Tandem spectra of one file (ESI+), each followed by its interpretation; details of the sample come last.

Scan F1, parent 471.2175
61.0289 [6]
69.0340 [3]
73.0288 [3]
80.0497 [3] "C5H6N+"
81.0337 [15] "C5H5O+"
82.0653 [10] "C5H8N+"
84.0808 [71] "C5H10N+"
85.0285 [9] "C4H5O2+"
91.0388 [6]
96.0442 [11] "C5H6NO+"
97.0283 [5] "C5H5O2+"
98.0599 [3] "C5H8NO+"
98.0963 [8] "C6H12N+"
110.0599 [17] "C6H8NO+"
111.0439 [5] "C6H7O2+"
127.0387 [3] "C6H7O3+"
128.0704 [73] "C6H10NO2+"
130.0861 [31] "C6H12NO2+"
142.0861 [7] "C7H12NO2+"
147.1126 [13] "C6H15N2O2+"
159.1127 [10]
164.1068 [5] "C10H14NO+"
180.1015 [5] "C10H14NO2+"
194.1176 [3] "C11H16NO2+"
225.1232 [95] "C11H17N2O3+"
226.1266 [5]
255.1336 [9] "C12H19N2O4+"
273.1442 [14] "C12H21N2O5+"
291.1550 [3] "C12H23N2O6+"
309.1657 [3] "C12H25N2O7+"
417.1863 [3] "C18H29N2O9+ (loss of 3 H2O)"
435.1968 [34] "C18H31N2O10+ (loss of 2 H2O)"
436.2006 [3]
453.2074 [34] "C18H33N2O11+ (loss of H2O)"
454.2104 [4]
471.2179 [100] "precursor"
-> Level 3: related to the [M+H]+ ion of fructosyl-lysine, NC(CCCCNCC(=O)C(O)C(O)C(O)CO)C(=O)O, with +C6H10O5 (+162.0528 Da). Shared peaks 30, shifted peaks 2. That gives C18H34N2O12 ([M+H]+). The scaffold is a hypothesis. Retention 0.7 min. CE 30.

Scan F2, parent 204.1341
60.0449 [20] "C2H6NO+"
61.0289 [2]
69.0339 [9] "C4H5O+"
70.0292 [5] "C3H4NO+"
70.0655 [11] "C4H8N+"
74.0241 [2]
81.0337 [2]
84.0445 [10] "C4H6NO+"
84.0809 [100] "C5H10N+"
85.0284 [3]
85.0842 [3]
88.0391 [4]
97.0284 [6] "C5H5O2+"
99.0439 [2]
101.1072 [5] "C5H13N2+"
103.0389 [2]
110.0712 [13] "C5H8N3+ (loss of C3H10O3)"
112.0868 [2]
115.0865 [3]
116.0707 [3]
126.0548 [8] "C6H8NO2+ (loss of C2H10N2O)"
127.0387 [3]
128.0705 [2]
129.1021 [50] "C6H13N2O+ (loss of C2H5NO2)"
130.0862 [29] "C6H12NO2+ (loss of C2H6N2O)"
138.0551 [6]
141.1022 [6] "C7H13N2O+ (loss of CH5NO2)"
144.0655 [3]
147.0713 [2]
147.1127 [18] "C6H15N2O2+ (loss of C2H3NO)"
156.0768 [4]
169.0970 [3]
175.1187 [5]
186.1237 [6] "C8H16N3O2+ (loss of H2O)"
187.1076 [11] "C8H15N2O3+ (loss of NH3)"
204.1345 [25] "precursor"
-> Ion C8H18N3O3+, likely [M+H]+ of C8H17N3O3; structure open. Class: Carboxylic acids and derivatives. Retention 0.7 min. CE 30.
Structure candidates for C8H17N3O3 [M+H]+, most likely first: GK dipeptide, NCCCCC(NC(=O)CN)C(=O)O 51%; lysylglycine, NCCCCC(N)C(=O)NCC(=O)O 10%; none of these 39%

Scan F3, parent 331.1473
113.0209 [1]
143.0315 [15] "C4H8NaO4+"
148.0732 [1]
149.1049 [1]
150.0526 [7] "C6H9NNaO2+"
152.0681 [2]
166.0838 [3] "C7H13NNaO2+"
168.0629 [1]
169.0947 [13] "C6H14N2NaO2+"
173.0421 [1]
181.0948 [1]
185.0424 [1]
193.0947 [2]
194.0787 [1]
211.1053 [68] "C8H16N2NaO3+"
212.1087 [2]
241.1027 [1]
295.1269 [5]
313.1371 [1]
314.1206 [1]
331.1475 [100] "precursor"
-> Ion C12H24N2NaO7+, likely [M+Na]+ of C12H24N2O7; structure open. Retention 0.7 min. CE 30.
Structure candidates for C12H24N2O7 [M+Na]+, most likely first: NC(CCCCNC(C=O)C(O)C(O)C(O)CO)C(=O)O 16%; NC(CCCCNC1OC(CO)C(O)C(O)C1O)C(=O)O 8%; NCCCCC(NC(C=O)C(O)C(O)C(O)CO)C(=O)O (in silico) 5%; Glucoselysine, NC(CCCCNC1C(O)OC(CO)C(O)C1O)C(=O)O 3%; none of these 68%

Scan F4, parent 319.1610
60.0562 [4]
70.0656 [37] "C4H8N+"
72.0812 [2] "C4H10N+"
84.0809 [3] "C5H10N+"
98.0349 [1]
98.0600 [3] "C5H8NO+"
99.0440 [1]
100.0505 [1]
110.0713 [1]
112.0505 [1]
112.0869 [1]
115.0865 [1]
116.0705 [17] "C5H10NO2+"
117.0546 [2] "C5H9O3+"
129.1020 [2] "C6H13N2O+"
130.0861 [1]
140.0815 [1]
144.0656 [1]
147.1126 [1]
150.0663 [1]
156.0765 [1]
158.0923 [3] "C6H12N3O2+"
164.0819 [1]
168.0766 [2] "C7H10N3O2+"
175.1187 [2] "C6H15N4O2+"
186.0873 [3] "C7H12N3O3+"
196.0722 [1]
204.0979 [25] "C7H14N3O4+"
204.1345 [1]
205.1016 [1]
238.1185 [1]
256.1291 [11] "C11H18N3O4+ (loss of CH5NO2)"
274.1396 [6] "C11H20N3O5+ (loss of CH3NO)"
301.1507 [7] "C12H21N4O5+ (loss of H2O)"
302.1337 [5] "C12H20N3O6+ (loss of NH3)"
319.1613 [100] "precursor"
-> Ion C12H23N4O6+, likely [M+H]+ of C12H22N4O6; structure open. Retention 0.7 min. CE 30.
Structure candidates for C12H22N4O6 [M+H]+, most likely first: Imidazolone A, NC(CCCN=C1NC(=O)C(CC(O)C(O)CO)N1)C(=O)O 32%; NC1=NC(CC(O)C(O)CO)C(=O)N1CCCC(N)C(=O)O 9%; N=C1NC(=O)C(CC(O)C(O)CO)N1CCCC(N)C(=O)O 7%; CC1(O)NC(=NCCCC(N)C(=O)O)NC(C)(C(=O)O)C1O 4%; none of these 48%

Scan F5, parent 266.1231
69.0340 [3]
70.0655 [2]
84.0446 [1]
85.0286 [2]
86.0601 [11] "C4H8NO+"
87.0441 [13] "C4H7O2+"
96.0443 [2]
97.0283 [8] "C5H5O2+"
98.0600 [21] "C5H8NO+"
104.0705 [5] "C4H10NO2+"
104.1069 [6] "C5H14NO+"
109.0285 [2]
110.0711 [2]
111.0441 [2]
116.0705 [19] "C5H10NO2+"
120.0655 [2]
126.0547 [1]
127.0387 [2]
128.0705 [5] "C6H10NO2+"
140.0704 [1]
144.0292 [3]
144.0656 [2]
146.0269 [2]
158.0447 [2]
164.0705 [2]
166.0498 [2]
182.0811 [12] "C9H12NO3+ (loss of CH8O4)"
194.0809 [4] "C10H12NO3+ (loss of H8O4)"
212.0556 [5]
212.0914 [4]
230.0694 [2]
230.1023 [23] "C10H16NO5+ (loss of 2 H2O)"
248.0731 [3]
248.1127 [100] "C10H18NO6+ (loss of H2O)"
249.1168 [4]
266.1234 [22] "precursor"
-> Ion C10H20NO7+, likely [M+H]+ of C10H19NO7; structure open. Retention 0.8 min. CE 30.
Structure candidates for C10H19NO7 [M+H]+, most likely first: 1-[(3-carboxypropyl)amino]-1-deoxy-fructofuranose, O=C(O)CCCNCC1(O)OC(CO)C(O)C1O 30%; O=C(O)CCCNCC1(O)OCC(O)C(O)C1O 9%; O=C(O)CCCNC1C(O)OC(CO)C(O)C1O 6%; O=C(O)CCCNCC(=O)C(O)C(O)C(O)CO 4%; O=C(O)CCCNCC1OC(O)(CO)C(O)C1O 3%; none of these 48%

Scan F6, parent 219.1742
87.0440 [4]
89.0572 [3]
95.0490 [3] "C6H7O+"
104.0065 [2]
121.0647 [3] "C8H9O+ (loss of C7H14)"
135.0787 [3]
141.0004 [5]
148.0881 [10] "C10H12O+•"
149.0961 [13] "C10H13O+ (loss of C5H10)"
203.1429 [6] "C14H19O+ (loss of CH4)"
219.1743 [100] "precursor"
-> Ion formula C15H23O+; adduct and structure open. Retention 0.4 min. CE 30.

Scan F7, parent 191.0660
56.0501 [1]
62.0606 [19] "C2H8NO+"
70.0292 [100] "C3H4NO+"
70.0655 [1]
71.0325 [1]
74.0241 [45] "C2H4NO2+"
74.0604 [3]
76.0396 [94] "C2H6NO2+"
84.0445 [12] "C4H6NO+"
88.0393 [18] "C3H6NO2+"
99.0551 [2]
100.0392 [1]
102.0550 [3]
110.0236 [4]
116.0341 [4]
118.0500 [1]
120.0655 [13] "C4H10NO3+ (loss of C2HNO2)"
127.0502 [3]
128.0705 [10]
130.0498 [6] "C5H8NO3+ (loss of CH3NO2)"
131.0449 [1]
134.0446 [2]
145.0607 [81] "C5H9N2O3+ (loss of CH2O2)"
146.0648 [1]
146.0811 [3]
156.0292 [2]
156.0654 [1]
173.0552 [3]
173.0916 [4]
174.0760 [10]
191.0662 [20] "precursor"
-> Ion C6H11N2O5+, likely [M+H]+ of C6H10N2O5; structure open. Retention 0.8 min. CE 30.
Structure candidates for C6H10N2O5 [M+H]+, most likely first: H-ASP(GLY-OH)-OH, NC(CC(=O)NCC(=O)O)C(=O)O 31%; NC(CC(=O)O)C(=O)NCC(=O)O 7%; none of these 62%

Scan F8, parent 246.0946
58.0656 [8] "C3H8N+"
60.0449 [8] "C2H6NO+"
60.0562 [4]
70.0291 [16] "C3H4NO+"
70.0655 [11] "C4H8N+"
72.0811 [15] "C4H10N+"
74.0241 [5] "C2H4NO2+"
84.0422 [4] "C2H7NNaO+"
84.0809 [20] "C5H10N+"
88.0391 [3] "C3H6NO2+"
95.0102 [3] "C3H4NaO2+"
98.9839 [9]
100.0756 [13] "C5H10NO+"
112.0868 [3]
112.1119 [11]
116.0705 [5] "C5H10NO2+"
117.1020 [3]
126.0523 [73] "C4H9NNaO2+"
129.1019 [11]
129.1385 [5]
130.0861 [7] "C6H12NO2+"
142.0865 [3]
143.0313 [55] "C4H8NaO4+"
146.1651 [5]
147.1125 [10]
154.0860 [6] "C8H12NO2+ (loss of H5NaO4)"
156.0629 [10] "C5H11NNaO3+ (loss of C3H6O3)"
158.0924 [3]
172.0965 [9] "C8H14NO3+ (loss of H3NaO3)"
173.0206 [5]
175.1190 [9]
201.0926 [5]
210.0738 [12]
228.1705 [3]
229.1544 [18]
246.0947 [100] "precursor"
-> Ion C8H17NNaO6+, likely [M+Na]+ of C8H17NO6; structure open. Class: Organooxygen compounds. This ion alone may not settle the call. Retention 0.8 min. CE 30.

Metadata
Acquired on: Thermo Scientific Q Exactive Plus
Accession: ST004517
